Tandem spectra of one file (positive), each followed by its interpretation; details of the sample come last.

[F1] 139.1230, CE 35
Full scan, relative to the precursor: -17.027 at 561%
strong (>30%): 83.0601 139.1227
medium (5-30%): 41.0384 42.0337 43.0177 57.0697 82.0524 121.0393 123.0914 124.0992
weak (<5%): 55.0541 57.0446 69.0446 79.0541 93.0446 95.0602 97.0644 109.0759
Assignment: Peaks explained: 123.0914 C7H11N2+, 83.0601 C4H7N2+, 57.0697 C4H9+. The ion is C8H15N2+. Estimated probability 0.99. Elutes at 4.2 min.
Possible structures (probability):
- 5-tert-butyl-2-methyl-1H-imidazole, Cc1ncc(C(C)(C)C)[nH]1 as [M+H]+, p=0.05
- C4mim, CCCCn1cc[n+](C)c1 as [M]+, p=0.04
- 2-tert-butyl-1,4-dihydropyrazine, CC(C)(C)C1=CNC=CN1 as [M+H]+, p=0.03
- not listed, p=0.88

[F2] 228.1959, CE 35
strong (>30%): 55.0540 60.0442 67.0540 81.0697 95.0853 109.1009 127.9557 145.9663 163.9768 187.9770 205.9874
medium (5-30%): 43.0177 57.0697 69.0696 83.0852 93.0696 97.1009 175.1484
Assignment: The ion is C13H26NO2+. Estimated probability 0.93. Elutes at 4.2 min.

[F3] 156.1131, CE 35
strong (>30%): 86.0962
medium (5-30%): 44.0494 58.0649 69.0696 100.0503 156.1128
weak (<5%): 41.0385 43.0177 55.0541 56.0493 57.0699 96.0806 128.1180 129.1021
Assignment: C7H14N3O+; most likely C7H13N3O as [M+H]+. No structure assigned. Estimated probability 0.98. Elutes at 4.2 min.

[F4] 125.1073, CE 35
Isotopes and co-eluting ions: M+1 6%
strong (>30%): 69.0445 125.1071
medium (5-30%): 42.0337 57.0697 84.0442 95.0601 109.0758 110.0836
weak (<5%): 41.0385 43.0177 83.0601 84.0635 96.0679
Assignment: The ion is C7H13N2+. Likely class: Azoles. Estimated probability 1.00. Elutes at 4.2 min.

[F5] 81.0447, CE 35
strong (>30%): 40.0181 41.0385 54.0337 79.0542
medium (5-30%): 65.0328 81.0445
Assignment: The ion is C4H5N2+. Estimated probability 1.00. Elutes at 4.2 min.

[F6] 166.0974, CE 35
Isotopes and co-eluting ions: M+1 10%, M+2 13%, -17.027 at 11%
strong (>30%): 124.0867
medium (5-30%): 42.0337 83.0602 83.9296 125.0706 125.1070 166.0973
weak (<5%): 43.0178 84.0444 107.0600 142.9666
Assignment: Fragment formulas: 124.0867 C6H10N3+, 83.0602 C4H7N2+. C8H12N3O+; most likely C8H11N3O as [M+H]+. No structure assigned. Likely class: Organonitrogen compounds. Estimated probability 0.99. Elutes at 4.2 min.

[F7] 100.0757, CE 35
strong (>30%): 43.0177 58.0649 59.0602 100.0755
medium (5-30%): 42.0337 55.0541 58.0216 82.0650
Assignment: Assigned ions: 58.0649 C3H8N+, 43.0177 C2H3O+. C5H10NO+; most likely C5H9NO as [M+H]+. No structure assigned. Likely class: Organooxygen compounds. Estimated probability 0.94. Elutes at 4.2 min.
Possible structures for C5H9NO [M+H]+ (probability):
- 4-methyliminobutan-2-one, CN=CCC(C)=O, p=0.11
- 4-iminopentan-2-one, CC(=N)CC(C)=O, p=0.11
- not listed, p=0.78

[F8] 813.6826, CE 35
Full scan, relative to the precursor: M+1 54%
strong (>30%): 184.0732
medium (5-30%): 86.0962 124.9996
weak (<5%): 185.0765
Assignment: SM 42:2;O2, C47H93N2O6P, [M+H]+; sphingomyelin by its class-specific fragments. Elutes at 4.2 min.

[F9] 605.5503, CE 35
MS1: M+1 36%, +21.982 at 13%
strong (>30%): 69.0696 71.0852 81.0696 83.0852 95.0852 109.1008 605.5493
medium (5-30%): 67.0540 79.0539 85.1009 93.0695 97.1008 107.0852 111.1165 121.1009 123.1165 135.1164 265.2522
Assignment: Assigned ions: 95.0852 C7H11+, 83.0852 C6H11+, 81.0696 C6H9+, 69.0696 C5H9+. The ion is C39H73O4+. Estimated probability 1.00. Elutes at 4.2 min.

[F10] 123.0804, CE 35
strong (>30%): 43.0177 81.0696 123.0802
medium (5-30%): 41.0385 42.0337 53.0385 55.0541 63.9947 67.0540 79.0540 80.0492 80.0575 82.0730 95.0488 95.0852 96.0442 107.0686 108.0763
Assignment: Fragment formulas: 81.0696 C6H9+, 43.0177 C2H3O+. The ion is C8H11O+. Estimated probability 1.00. Elutes at 4.2 min.

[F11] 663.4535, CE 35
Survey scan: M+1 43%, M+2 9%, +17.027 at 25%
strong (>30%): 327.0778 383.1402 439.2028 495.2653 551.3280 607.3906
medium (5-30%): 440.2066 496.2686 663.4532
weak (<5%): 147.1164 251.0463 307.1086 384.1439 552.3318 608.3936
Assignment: Fragment formulas: 495.2653 C30H40O4P+, 439.2028 C26H32O4P+, 383.1402 C22H24O4P+, 327.0778 C18H16O4P+. [M+H]+ of Tris(2,4-di-tert-butylphenyl)phosphate (C42H63O4P); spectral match. CC(C)(C)c1ccc(OP(=O)(Oc2ccc(C(C)(C)C)cc2C(C)(C)C)Oc2ccc(C(C)(C)C)cc2C(C)(C)C)c(C(C)(C)C)c1. (Organic acids and derivatives / Organic phosphoric acids and derivatives). Elutes at 4.2 min.

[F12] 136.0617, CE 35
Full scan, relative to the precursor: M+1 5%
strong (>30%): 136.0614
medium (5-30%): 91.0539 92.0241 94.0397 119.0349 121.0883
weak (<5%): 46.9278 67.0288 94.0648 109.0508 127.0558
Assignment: Fragments: 119.0349 C5H3N4+, 92.0241 C4H2N3+. The ion is C5H6N5+. Likely class: Imidazopyrimidines. Estimated probability 1.00. Elutes at 4.2 min.

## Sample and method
Source: Homo sapiens
Mass spectrometer: Thermo Orbitrap Fusion Lumos Tribrid
Health: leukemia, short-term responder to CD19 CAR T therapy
Treatment: rapamycin (mTOR inhibitor)
Method: HILIC positive mode
Material: CAR-T cells
Dataset: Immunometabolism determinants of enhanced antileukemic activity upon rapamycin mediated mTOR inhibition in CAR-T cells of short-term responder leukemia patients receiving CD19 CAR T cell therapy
